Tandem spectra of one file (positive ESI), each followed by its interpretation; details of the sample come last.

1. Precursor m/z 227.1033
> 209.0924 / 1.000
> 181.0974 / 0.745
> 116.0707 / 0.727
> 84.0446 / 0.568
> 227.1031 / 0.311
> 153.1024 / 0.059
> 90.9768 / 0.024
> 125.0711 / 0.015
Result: Likely formula C10H14N2O4 ([M+H]+, ion C10H15N2O4+). Likely class: Carboxylic acids and derivatives. (p = 0.88). Eluted at 3.4 min.
Assigned peaks: 84.0446 C4H6NO+ | 116.0707 C5H10NO2+ | 153.1024 C8H13N2O+ (loss of C2H2O3) | 181.0974 C9H13N2O2+ (loss of CH2O2) | 209.0924 C10H13N2O3+ (loss of H2O) | 227.1031 precursor
Possible structures for C10H14N2O4 [M+H]+ (probability): 45% PyroGlu-Pro, O=C1CCC(C(=O)N2CCCC2C(=O)O)N1 | 5% CC1=NC(C(=O)N2CCCC2C(=O)O)CO1 | 3% Cyclo(Pro-Glu), O=C(O)CCC1NC(=O)C2CCCN2C1=O | 47% not listed

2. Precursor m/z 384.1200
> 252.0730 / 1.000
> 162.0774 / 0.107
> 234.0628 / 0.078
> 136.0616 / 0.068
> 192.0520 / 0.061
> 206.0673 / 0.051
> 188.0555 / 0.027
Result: No confident match or formula. Eluted at 4.2 min.

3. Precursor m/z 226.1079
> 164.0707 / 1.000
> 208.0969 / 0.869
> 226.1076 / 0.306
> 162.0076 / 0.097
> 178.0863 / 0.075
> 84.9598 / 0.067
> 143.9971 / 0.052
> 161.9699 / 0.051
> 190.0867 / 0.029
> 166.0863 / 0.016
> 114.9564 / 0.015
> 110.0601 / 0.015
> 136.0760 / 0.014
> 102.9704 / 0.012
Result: Likely formula C11H15NO4 ([M+H]+, ion C11H16NO4+). (p = 0.98). Eluted at 4.5 min.
Assigned peaks: 164.0707 C9H10NO2+ (loss of C2H6O2) | 178.0863 C10H12NO2+ (loss of CH4O2) | 208.0969 C11H14NO3+ (loss of H2O) | 226.1076 precursor

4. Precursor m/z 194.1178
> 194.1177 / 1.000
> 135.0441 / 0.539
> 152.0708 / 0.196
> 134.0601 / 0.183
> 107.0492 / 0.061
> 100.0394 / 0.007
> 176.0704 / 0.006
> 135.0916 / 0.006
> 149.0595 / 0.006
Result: Ion formula C11H16NO2+; adduct and structure open. (p = 1.00). Eluted at 5.0 min.
Assigned peaks: 107.0492 C7H7O+ (loss of C4H9NO) | 134.0601 C8H8NO+ (loss of C3H8O) | 135.0441 C8H7O2+ (loss of C3H9N) | 152.0708 C8H10NO2+ (loss of C3H6) | 194.1177 precursor
Possible structures (probability): 14% isoproterenol, CC(C)NCC(O)c1ccc(O)c(O)c1 as [M+H-H2O]+ | 6% 2-phenyl-2-(propan-2-ylamino)acetic acid, CC(C)NC(C(=O)O)c1ccccc1 as [M+H]+ | 5% (4-carboxyphenyl)methyl-trimethylazanium, C[N+](C)(C)Cc1ccc(C(=O)O)cc1 as [M]+ | 4% 2-phenyl-2-(propylamino)acetic acid, CCCNC(C(=O)O)c1ccccc1 as [M+H]+ | 71% not listed

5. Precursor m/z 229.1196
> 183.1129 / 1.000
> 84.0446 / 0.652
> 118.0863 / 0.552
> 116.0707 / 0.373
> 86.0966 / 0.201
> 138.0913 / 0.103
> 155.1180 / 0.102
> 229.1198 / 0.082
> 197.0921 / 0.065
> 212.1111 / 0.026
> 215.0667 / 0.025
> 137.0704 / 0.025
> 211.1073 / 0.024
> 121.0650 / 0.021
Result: Tentative: Pyroglutamylvaline (C10H16N2O4, [M+H]+), CC(C)C(NC(=O)C1CCC(=O)N1)C(=O)O, or a close isomer. Belongs to Organic acids and derivatives / Carboxylic acids and derivatives. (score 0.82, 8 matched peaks). Eluted at 4.0 min.
Assigned peaks: 84.0446 C4H6NO+ | 86.0966 C5H12N+ | 116.0707 C5H10NO2+ | 118.0863 C5H12NO2+ | 138.0913 C8H12NO+ (loss of C2H5NO3) | 155.1180 C8H15N2O+ (loss of C2H2O3) | 183.1129 C9H15N2O2+ (loss of CH2O2) | 211.1073 C10H15N2O3+ (loss of H2O) | 229.1198 precursor

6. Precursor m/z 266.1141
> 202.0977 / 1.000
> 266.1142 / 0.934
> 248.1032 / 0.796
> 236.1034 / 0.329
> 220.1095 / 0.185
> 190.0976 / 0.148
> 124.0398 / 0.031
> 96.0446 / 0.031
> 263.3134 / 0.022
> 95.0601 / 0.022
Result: Likely formula C12H15N3O4 ([M+H]+, ion C12H16N3O4+). (p = 0.79). Eluted at 4.5 min.
Assigned peaks: 190.0976 C10H12N3O+ (loss of C2H4O3) | 202.0977 C11H12N3O+ (loss of CH2O2 + H2O) | 236.1034 C11H14N3O3+ (loss of CH2O) | 248.1032 C12H14N3O3+ (loss of H2O) | 266.1142 precursor

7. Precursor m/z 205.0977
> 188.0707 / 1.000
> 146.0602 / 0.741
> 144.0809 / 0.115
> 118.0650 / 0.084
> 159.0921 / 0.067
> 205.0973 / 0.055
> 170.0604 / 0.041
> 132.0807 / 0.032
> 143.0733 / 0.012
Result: Tryptophan, C11H12N2O2, [M+H]+, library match (level 2). SMILES c1ccc2c(CC(N)C(=O)O)c[nH]c2c1 The spectrum does not separate it from O=C(O)CNCc1c[nH]c2ccccc12. Belongs to Organoheterocyclic compounds > Indoles and derivatives. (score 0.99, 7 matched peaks). Eluted at 3.9 min.
Assigned peaks: 118.0650 C8H8N+ (loss of C3H5NO2) | 132.0807 C9H10N+ (loss of C2H3NO2) | 144.0809 C10H10N+ (loss of CH3NO2) | 146.0602 C9H8NO+ (loss of C2H5NO) | 159.0921 C10H11N2+ (loss of CH2O2) | 170.0604 C11H8NO+ (loss of H2O + NH3) | 188.0707 C11H10NO2+ (loss of NH3) | 205.0973 precursor

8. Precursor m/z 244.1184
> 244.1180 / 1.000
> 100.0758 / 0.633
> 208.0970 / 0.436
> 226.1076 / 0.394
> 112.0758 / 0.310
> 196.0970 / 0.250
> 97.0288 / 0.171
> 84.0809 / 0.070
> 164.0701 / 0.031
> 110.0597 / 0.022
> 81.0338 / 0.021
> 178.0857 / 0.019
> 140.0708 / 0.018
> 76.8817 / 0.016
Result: Ion formula C11H18NO5+; adduct and structure open. Likely class: Organooxygen compounds. (p = 0.99). Eluted at 3.3 min.
Assigned peaks: 84.0809 C5H10N+ | 97.0288 C5H5O2+ | 100.0758 C5H10NO+ | 112.0758 C6H10NO+ | 164.0701 C9H10NO2+ (loss of C2H8O3) | 196.0970 C10H14NO3+ (loss of CH4O2) | 208.0970 C11H14NO3+ (loss of 2 H2O) | 226.1076 C11H16NO4+ (loss of H2O) | 244.1180 precursor
Possible structures for C11H19NO6 [M+H-H2O]+ (probability): 9% O=C1CCCCN1CC1(O)OC(CO)C(O)C1O (in silico) | 4% O=C1CCCCN1CC1(O)OCC(O)C(O)C1O (in silico) | 87% not listed

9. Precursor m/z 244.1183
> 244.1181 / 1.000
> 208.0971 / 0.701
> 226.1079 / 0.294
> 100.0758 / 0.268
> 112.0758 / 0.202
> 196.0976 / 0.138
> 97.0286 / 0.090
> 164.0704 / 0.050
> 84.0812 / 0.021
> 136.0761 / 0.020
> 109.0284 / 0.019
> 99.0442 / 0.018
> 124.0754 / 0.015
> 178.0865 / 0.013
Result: Ion formula C11H18NO5+; adduct and structure open. Likely class: Organooxygen compounds. (p = 0.99). Eluted at 3.8 min.
Assigned peaks: 97.0286 C5H5O2+ | 100.0758 C5H10NO+ | 112.0758 C6H10NO+ | 164.0704 C9H10NO2+ (loss of C2H8O3) | 196.0976 C10H14NO3+ (loss of CH4O2) | 208.0971 C11H14NO3+ (loss of 2 H2O) | 226.1079 C11H16NO4+ (loss of H2O) | 244.1181 precursor

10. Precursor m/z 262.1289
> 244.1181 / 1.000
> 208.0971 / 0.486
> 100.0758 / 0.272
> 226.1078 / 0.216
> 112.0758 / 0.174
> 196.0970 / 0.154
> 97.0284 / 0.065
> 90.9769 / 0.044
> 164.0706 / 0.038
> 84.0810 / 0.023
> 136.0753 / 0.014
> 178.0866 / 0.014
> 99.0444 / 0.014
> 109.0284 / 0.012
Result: Likely formula C11H19NO6 ([M+H]+, ion C11H20NO6+). Likely class: Organooxygen compounds. (p = 0.98). Eluted at 3.8 min.
Assigned peaks: 97.0284 C5H5O2+ | 100.0758 C5H10NO+ | 112.0758 C6H10NO+ | 196.0970 C10H14NO3+ (loss of CH6O3) | 208.0971 C11H14NO3+ (loss of 3 H2O) | 226.1078 C11H16NO4+ (loss of 2 H2O) | 244.1181 C11H18NO5+ (loss of H2O)
Possible structures for C11H19NO6 [M+H]+ (probability): 12% O=C1CCCCN1CC1(O)OC(CO)C(O)C1O (in silico) | 7% CC1CCC(=O)N1CC1(O)OCC(O)C(O)C1O | 5% O=C1CCCCN1CC1(O)OCC(O)C(O)C1O (in silico) | 5% O=C1CCCCN1C1OC(CO)C(O)C(O)C1O | 71% not listed

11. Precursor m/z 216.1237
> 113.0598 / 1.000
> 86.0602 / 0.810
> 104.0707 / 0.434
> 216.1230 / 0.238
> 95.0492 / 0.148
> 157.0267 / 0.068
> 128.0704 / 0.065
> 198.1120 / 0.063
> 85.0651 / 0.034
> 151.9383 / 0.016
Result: Likely formula C10H17NO4 ([M+H]+, ion C10H18NO4+). Likely class: Carboxylic acids and derivatives. (p = 0.93). Eluted at 5.3 min.
Assigned peaks: 86.0602 C4H8NO+ | 95.0492 C6H7O+ | 104.0707 C4H10NO2+ | 113.0598 C6H9O2+ | 128.0704 C6H10NO2+ (loss of C4H8O2) | 198.1120 C10H16NO3+ (loss of H2O) | 216.1230 precursor
Possible structures for C10H17NO4 [M+H]+ (probability): 22% Fuscoatramide, CC(=CC(=O)NCCCC(=O)O)CCO | 5% CC(=O)CCCC(=O)NCCCC(=O)O (in silico) | 73% not listed

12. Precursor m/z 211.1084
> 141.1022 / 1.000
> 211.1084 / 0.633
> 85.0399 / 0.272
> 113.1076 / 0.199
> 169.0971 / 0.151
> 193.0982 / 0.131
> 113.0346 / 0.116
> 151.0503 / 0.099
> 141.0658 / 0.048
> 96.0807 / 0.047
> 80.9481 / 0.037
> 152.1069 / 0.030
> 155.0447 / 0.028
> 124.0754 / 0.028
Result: Ion formula C10H15N2O3+; adduct and structure open. Likely class: Carboxylic acids and derivatives. (p = 0.94). Eluted at 4.5 min.
Assigned peaks: 85.0399 C3H5N2O+ | 96.0807 C6H10N+ | 113.0346 C4H5N2O2+ (loss of C6H10O) | 113.1076 C6H13N2+ (loss of C4H2O3) | 141.0658 C6H9N2O2+ (loss of C4H6O) | 141.1022 C7H13N2O+ (loss of C3H2O2) | 151.0503 C7H7N2O2+ (loss of C3H8O) | 169.0971 C8H13N2O2+ (loss of C2H2O) | 193.0982 C10H13N2O2+ (loss of H2O) | 211.1084 precursor

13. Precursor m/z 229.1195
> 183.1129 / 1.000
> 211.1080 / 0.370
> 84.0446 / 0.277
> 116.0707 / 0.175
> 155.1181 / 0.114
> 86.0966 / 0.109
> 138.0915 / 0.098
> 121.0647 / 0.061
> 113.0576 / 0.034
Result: Likely formula C10H16N2O4 ([M+H]+, ion C10H17N2O4+). Likely class: Carboxylic acids and derivatives. (p = 0.95). Eluted at 4.1 min.
Assigned peaks: 84.0446 C4H6NO+ | 86.0966 C5H12N+ | 116.0707 C5H10NO2+ | 121.0647 C8H9O+ | 138.0915 C8H12NO+ (loss of C2H5NO3) | 155.1181 C8H15N2O+ (loss of C2H2O3) | 183.1129 C9H15N2O2+ (loss of CH2O2) | 211.1080 C10H15N2O3+ (loss of H2O)
Possible structures for C10H16N2O4 [M+H]+ (probability): 7% 3-(3,6-dioxo-5-propan-2-ylpiperazin-2-yl)propanoic acid, CC(C)C1NC(=O)C(CCC(=O)O)NC1=O | 5% Pyroglutamylvaline, CC(C)C(NC(=O)C1CCC(=O)N1)C(=O)O | 88% not listed

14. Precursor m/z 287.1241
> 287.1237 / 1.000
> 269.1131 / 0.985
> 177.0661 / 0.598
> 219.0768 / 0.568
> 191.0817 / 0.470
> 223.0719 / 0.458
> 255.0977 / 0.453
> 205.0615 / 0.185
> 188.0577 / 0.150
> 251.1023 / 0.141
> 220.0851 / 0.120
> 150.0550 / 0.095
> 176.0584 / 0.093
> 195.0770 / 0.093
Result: Likely formula C12H18N2O6 ([M+H]+, ion C12H19N2O6+). (p = 0.98). Eluted at 3.3 min.
Assigned peaks: 150.0550 C8H8NO2+ | 177.0661 C9H9N2O2+ | 188.0577 C10H8N2O2+• | 191.0817 C10H11N2O2+ (loss of C2H8O4) | 195.0770 C9H11N2O3+ (loss of C3H8O3) | 205.0615 C10H9N2O3+ (loss of C2H10O3) | 219.0768 C11H11N2O3+ (loss of CH8O3) | 220.0851 C11H12N2O3+• | 223.0719 C10H11N2O4+ (loss of C2H8O2) | 251.1023 C12H15N2O4+ (loss of 2 H2O) | 255.0977 C11H15N2O5+ (loss of CH4O) | 269.1131 C12H17N2O5+ (loss of H2O) | 287.1237 precursor

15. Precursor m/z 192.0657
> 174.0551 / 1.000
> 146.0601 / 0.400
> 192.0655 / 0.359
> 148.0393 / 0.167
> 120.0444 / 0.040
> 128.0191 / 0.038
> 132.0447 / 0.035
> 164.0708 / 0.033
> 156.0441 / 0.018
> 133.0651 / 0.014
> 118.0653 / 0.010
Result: Ion formula C10H10NO3+; adduct and structure open. (p = 1.00). Eluted at 5.4 min.
Assigned peaks: 120.0444 C7H6NO+ (loss of C3H4O2) | 146.0601 C9H8NO+ (loss of CH2O2) | 148.0393 C8H6NO2+ (loss of C2H4O) | 174.0551 C10H8NO2+ (loss of H2O) | 192.0655 precursor

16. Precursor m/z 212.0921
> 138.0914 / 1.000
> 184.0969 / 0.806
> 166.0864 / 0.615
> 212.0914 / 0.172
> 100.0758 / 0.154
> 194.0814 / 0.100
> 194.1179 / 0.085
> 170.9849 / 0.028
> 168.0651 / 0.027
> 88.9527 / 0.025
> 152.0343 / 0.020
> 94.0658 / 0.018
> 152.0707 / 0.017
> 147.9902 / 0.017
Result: Ion formula C10H14NO4+; adduct and structure open. (p = 1.00). Eluted at 4.3 min.
Assigned peaks: 100.0758 C5H10NO+ | 138.0914 C8H12NO+ (loss of C2H2O3) | 166.0864 C9H12NO2+ (loss of CH2O2) | 184.0969 C9H14NO3+ (loss of CO) | 194.0814 C10H12NO3+ (loss of H2O) | 212.0914 precursor

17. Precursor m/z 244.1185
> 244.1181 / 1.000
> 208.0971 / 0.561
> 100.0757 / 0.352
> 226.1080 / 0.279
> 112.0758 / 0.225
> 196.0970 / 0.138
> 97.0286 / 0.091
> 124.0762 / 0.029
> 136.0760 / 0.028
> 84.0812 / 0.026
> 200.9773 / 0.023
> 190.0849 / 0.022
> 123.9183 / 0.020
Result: Ion formula C11H18NO5+; adduct and structure open. Likely class: Organooxygen compounds. (p = 0.99). Eluted at 3.7 min.
Assigned peaks: 84.0812 C5H10N+ | 97.0286 C5H5O2+ | 100.0757 C5H10NO+ | 112.0758 C6H10NO+ | 124.0762 C7H10NO+ | 136.0760 C8H10NO+ | 196.0970 C10H14NO3+ (loss of CH4O2) | 208.0971 C11H14NO3+ (loss of 2 H2O) | 226.1080 C11H16NO4+ (loss of H2O) | 244.1181 precursor
Possible structures for C11H19NO6 [M+H-H2O]+ (probability): 9% O=C1CCCCN1CC1(O)OC(CO)C(O)C1O (in silico) | 4% O=C1CCCCN1CC1(O)OCC(O)C(O)C1O (in silico) | 87% not listed

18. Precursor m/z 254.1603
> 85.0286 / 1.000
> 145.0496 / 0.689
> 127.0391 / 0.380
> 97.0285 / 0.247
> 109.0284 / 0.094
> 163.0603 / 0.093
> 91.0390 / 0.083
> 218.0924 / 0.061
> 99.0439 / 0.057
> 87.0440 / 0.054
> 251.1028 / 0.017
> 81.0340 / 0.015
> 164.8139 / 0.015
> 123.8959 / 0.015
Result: Likely formula C10H20O6 ([M+NH4]+, ion C10H24NO6+). (p = 0.99). Eluted at 4.2 min.
Assigned peaks: 85.0286 C4H5O2+ | 87.0440 C4H7O2+ | 91.0390 C3H7O3+ | 97.0285 C5H5O2+ | 99.0439 C5H7O2+ | 109.0284 C6H5O2+ | 127.0391 C6H7O3+
Possible structures for C10H20O6 [M+NH4]+ (probability): 15% Butyl-a-glucopyranoside, CCCCOC1OC(CO)C(O)C(O)C1O | 9% 2-butan-2-yloxy-6-(hydroxymethyl)oxane-3,4,5-triol, CCC(C)OC1OC(CO)C(O)C(O)C1O | 7% 2-(hydroxymethyl)-6-(2-methylpropoxy)oxane-3,4,5-triol, CC(C)COC1OC(CO)C(O)C(O)C1O | 3% n-butyl-beta-d-fructopyranoside, CCCCOC1(CO)OCC(O)C(O)C1O | 66% not listed

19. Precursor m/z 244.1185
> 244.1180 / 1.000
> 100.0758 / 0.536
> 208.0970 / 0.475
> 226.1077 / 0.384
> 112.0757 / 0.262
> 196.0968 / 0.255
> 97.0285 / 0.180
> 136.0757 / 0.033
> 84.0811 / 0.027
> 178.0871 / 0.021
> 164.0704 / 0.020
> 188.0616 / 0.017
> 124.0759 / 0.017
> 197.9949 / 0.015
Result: Ion formula C11H18NO5+; adduct and structure open. Likely class: Organooxygen compounds. (p = 0.99). Eluted at 3.5 min.
Assigned peaks: 84.0811 C5H10N+ | 97.0285 C5H5O2+ | 100.0758 C5H10NO+ | 112.0757 C6H10NO+ | 136.0757 C8H10NO+ | 196.0968 C10H14NO3+ (loss of CH4O2) | 208.0970 C11H14NO3+ (loss of 2 H2O) | 226.1077 C11H16NO4+ (loss of H2O) | 244.1180 precursor
Possible structures for C11H19NO6 [M+H-H2O]+ (probability): 9% O=C1CCCCN1CC1(O)OC(CO)C(O)C1O (in silico) | 4% O=C1CCCCN1CC1(O)OCC(O)C(O)C1O (in silico) | 87% not listed

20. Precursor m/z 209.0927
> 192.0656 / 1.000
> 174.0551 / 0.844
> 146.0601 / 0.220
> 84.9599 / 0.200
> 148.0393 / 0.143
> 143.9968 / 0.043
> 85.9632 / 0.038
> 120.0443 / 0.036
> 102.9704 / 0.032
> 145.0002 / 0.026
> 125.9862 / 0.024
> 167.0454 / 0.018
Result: Ion formula C10H13N2O3+; adduct and structure open. (p = 1.00). Eluted at 5.4 min.
Assigned peaks: 146.0601 C9H8NO+ (loss of CH5NO2) | 148.0393 C8H6NO2+ (loss of C2H7NO) | 174.0551 C10H8NO2+ (loss of H2O + NH3) | 192.0656 C10H10NO3+ (loss of NH3)

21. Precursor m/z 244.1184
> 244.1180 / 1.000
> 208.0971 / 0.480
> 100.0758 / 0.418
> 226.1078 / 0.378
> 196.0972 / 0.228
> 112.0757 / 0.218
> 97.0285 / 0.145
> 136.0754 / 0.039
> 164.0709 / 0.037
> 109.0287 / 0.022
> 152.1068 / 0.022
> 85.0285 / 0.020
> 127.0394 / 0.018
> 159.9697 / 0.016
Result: Ion formula C11H18NO5+; adduct and structure open. Likely class: Organooxygen compounds. (p = 0.99). Eluted at 3.6 min.
Assigned peaks: 85.0285 C4H5O2+ | 97.0285 C5H5O2+ | 100.0758 C5H10NO+ | 109.0287 C6H5O2+ | 112.0757 C6H10NO+ | 136.0754 C8H10NO+ | 152.1068 C9H14NO+ (loss of C2H4O4) | 164.0709 C9H10NO2+ (loss of C2H8O3) | 196.0972 C10H14NO3+ (loss of CH4O2) | 208.0971 C11H14NO3+ (loss of 2 H2O) | 226.1078 C11H16NO4+ (loss of H2O) | 244.1180 precursor
Possible structures for C11H19NO6 [M+H-H2O]+ (probability): 9% O=C1CCCCN1CC1(O)OC(CO)C(O)C1O (in silico) | 4% O=C1CCCCN1CC1(O)OCC(O)C(O)C1O (in silico) | 87% not listed

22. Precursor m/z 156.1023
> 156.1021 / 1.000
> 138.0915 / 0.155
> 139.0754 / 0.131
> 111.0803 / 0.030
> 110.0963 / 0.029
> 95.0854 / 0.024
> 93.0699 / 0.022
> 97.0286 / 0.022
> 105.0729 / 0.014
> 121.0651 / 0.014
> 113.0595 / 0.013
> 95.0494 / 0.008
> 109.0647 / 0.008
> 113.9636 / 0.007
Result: Likely formula C8H13NO2 ([M+H]+, ion C8H14NO2+). (p = 0.96). Eluted at 4.2 min.
Assigned peaks: 93.0699 C7H9+ (loss of CH5NO2) | 95.0494 C6H7O+ (loss of C2H7NO) | 95.0854 C7H11+ (loss of CH3NO2) | 97.0286 C5H5O2+ (loss of C3H9N) | 109.0647 C7H9O+ (loss of CH5NO) | 110.0963 C7H12N+ (loss of CH2O2) | 111.0803 C7H11O+ (loss of CH3NO) | 113.0595 C6H9O2+ (loss of C2H5N) | 121.0651 C8H9O+ (loss of H2O + NH3) | 138.0915 C8H12NO+ (loss of H2O) | 139.0754 C8H11O2+ (loss of NH3) | 156.1021 precursor

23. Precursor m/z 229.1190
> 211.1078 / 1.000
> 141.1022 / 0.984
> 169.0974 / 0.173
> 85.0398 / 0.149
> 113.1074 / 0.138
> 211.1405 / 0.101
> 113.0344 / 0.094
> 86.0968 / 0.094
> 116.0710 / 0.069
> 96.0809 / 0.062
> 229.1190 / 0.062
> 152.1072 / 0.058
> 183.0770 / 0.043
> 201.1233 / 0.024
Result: Likely formula C10H16N2O4 ([M+H]+, ion C10H17N2O4+). Likely class: Carboxylic acids and derivatives. (p = 0.96). Eluted at 4.6 min.
Assigned peaks: 85.0398 C3H5N2O+ | 86.0968 C5H12N+ | 96.0809 C6H10N+ | 113.0344 C4H5N2O2+ | 113.1074 C6H13N2+ | 116.0710 C5H10NO2+ | 141.1022 C7H13N2O+ (loss of C3H4O3) | 152.1072 C9H14NO+ (loss of CH3NO3) | 169.0974 C8H13N2O2+ (loss of C2H4O2) | 183.0770 C8H11N2O3+ (loss of C2H6O) | 211.1078 C10H15N2O3+ (loss of H2O) | 229.1190 precursor
Possible structures for C10H16N2O4 [M+H]+ (probability): 17% CC(C)CC1NC(=O)C(CC(=O)O)NC1=O | 4% 2-(5-butan-2-yl-3,6-dioxopiperazin-2-yl)acetic acid, CCC(C)C1NC(=O)C(CC(=O)O)NC1=O (in silico) | 79% not listed

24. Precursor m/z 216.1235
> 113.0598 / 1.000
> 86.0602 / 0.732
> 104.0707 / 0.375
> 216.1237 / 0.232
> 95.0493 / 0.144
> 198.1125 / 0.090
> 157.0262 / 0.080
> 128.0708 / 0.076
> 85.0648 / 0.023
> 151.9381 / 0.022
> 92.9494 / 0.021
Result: Likely formula C10H17NO4 ([M+H]+, ion C10H18NO4+). Likely class: Carboxylic acids and derivatives. (p = 0.93). Eluted at 5.2 min.
Assigned peaks: 86.0602 C4H8NO+ | 95.0493 C6H7O+ | 104.0707 C4H10NO2+ | 113.0598 C6H9O2+ | 128.0708 C6H10NO2+ (loss of C4H8O2) | 198.1125 C10H16NO3+ (loss of H2O) | 216.1237 precursor
Possible structures for C10H17NO4 [M+H]+ (probability): 22% Fuscoatramide, CC(=CC(=O)NCCCC(=O)O)CCO | 5% CC(=O)CCCC(=O)NCCCC(=O)O (in silico) | 73% not listed

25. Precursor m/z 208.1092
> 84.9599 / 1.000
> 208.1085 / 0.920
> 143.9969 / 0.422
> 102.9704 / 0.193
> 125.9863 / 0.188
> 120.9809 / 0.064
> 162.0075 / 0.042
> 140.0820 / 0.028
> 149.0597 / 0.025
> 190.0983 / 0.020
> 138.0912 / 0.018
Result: No confident match or formula. Eluted at 5.3 min.

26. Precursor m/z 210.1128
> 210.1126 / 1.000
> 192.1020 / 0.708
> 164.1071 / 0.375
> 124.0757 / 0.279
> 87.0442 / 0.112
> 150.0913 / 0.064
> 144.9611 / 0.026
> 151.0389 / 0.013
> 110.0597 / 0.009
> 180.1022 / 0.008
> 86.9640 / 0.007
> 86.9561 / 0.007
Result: Likely formula C11H15NO3 ([M+H]+, ion C11H16NO3+). (p = 0.93). Eluted at 4.2 min.
Assigned peaks: 87.0442 C4H7O2+ | 124.0757 C7H10NO+ (loss of C4H6O2) | 150.0913 C9H12NO+ (loss of C2H4O2) | 164.1071 C10H14NO+ (loss of CH2O2) | 192.1020 C11H14NO2+ (loss of H2O) | 210.1126 precursor

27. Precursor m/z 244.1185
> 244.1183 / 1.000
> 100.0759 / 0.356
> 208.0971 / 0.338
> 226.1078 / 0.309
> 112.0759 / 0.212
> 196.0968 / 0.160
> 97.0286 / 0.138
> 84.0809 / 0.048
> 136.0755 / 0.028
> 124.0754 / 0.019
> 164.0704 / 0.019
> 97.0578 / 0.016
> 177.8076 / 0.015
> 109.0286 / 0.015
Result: Ion formula C11H18NO5+; adduct and structure open. Likely class: Organooxygen compounds. (p = 0.99). Eluted at 3.4 min.
Assigned peaks: 84.0809 C5H10N+ | 97.0286 C5H5O2+ | 100.0759 C5H10NO+ | 109.0286 C6H5O2+ | 112.0759 C6H10NO+ | 124.0754 C7H10NO+ | 136.0755 C8H10NO+ | 164.0704 C9H10NO2+ (loss of C2H8O3) | 196.0968 C10H14NO3+ (loss of CH4O2) | 208.0971 C11H14NO3+ (loss of 2 H2O) | 226.1078 C11H16NO4+ (loss of H2O) | 244.1183 precursor
Possible structures for C11H19NO6 [M+H-H2O]+ (probability): 9% O=C1CCCCN1CC1(O)OC(CO)C(O)C1O (in silico) | 4% O=C1CCCCN1CC1(O)OCC(O)C(O)C1O (in silico) | 87% not listed

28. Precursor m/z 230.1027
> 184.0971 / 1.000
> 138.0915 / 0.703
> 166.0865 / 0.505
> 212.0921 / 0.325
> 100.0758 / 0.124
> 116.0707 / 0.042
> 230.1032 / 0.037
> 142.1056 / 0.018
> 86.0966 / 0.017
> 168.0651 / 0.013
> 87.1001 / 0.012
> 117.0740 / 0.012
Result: Likely formula C10H15NO5 ([M+H]+, ion C10H16NO5+). Likely class: Carboxylic acids and derivatives. (p = 0.88). Eluted at 4.3 min.
Assigned peaks: 100.0758 C5H10NO+ | 116.0707 C5H10NO2+ | 138.0915 C8H12NO+ (loss of C2H4O4) | 166.0865 C9H12NO2+ (loss of CH2O2 + H2O) | 184.0971 C9H14NO3+ (loss of CH2O2) | 212.0921 C10H14NO4+ (loss of H2O) | 230.1032 precursor
Possible structures for C10H15NO5 [M+H]+ (probability): 44% 2-(2-oxopiperidin-1-yl)pentanedioic acid, O=C(O)CCC(C(=O)O)N1CCCCC1=O | 8% CC(C)C(C(=O)O)N1C(=O)CCC1C(=O)O (in silico) | 48% not listed

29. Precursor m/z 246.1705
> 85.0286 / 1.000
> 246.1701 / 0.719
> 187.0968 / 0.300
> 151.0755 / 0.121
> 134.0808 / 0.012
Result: Ion formula C12H24NO4+; adduct and structure open. (p = 0.97). Eluted at 4.6 min.
Assigned peaks: 85.0286 C4H5O2+ | 151.0755 C9H11O2+ (loss of C3H13NO2) | 187.0968 C9H15O4+ (loss of C3H9N) | 246.1701 precursor

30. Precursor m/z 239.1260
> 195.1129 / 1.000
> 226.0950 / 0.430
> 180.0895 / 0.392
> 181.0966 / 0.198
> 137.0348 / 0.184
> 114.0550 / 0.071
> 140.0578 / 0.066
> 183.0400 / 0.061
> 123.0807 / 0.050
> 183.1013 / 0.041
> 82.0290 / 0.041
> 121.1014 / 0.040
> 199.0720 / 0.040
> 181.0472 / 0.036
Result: Not annotated. Eluted at 5.4 min.

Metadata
Sample origin: Fusarium culmorum
MS platform: Q-Exactive
Preparation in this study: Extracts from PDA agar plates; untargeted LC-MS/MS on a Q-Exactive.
This injection: treatment: monoculture; medium: PDA agar
Data set: Fusarium - Serratia Interaction
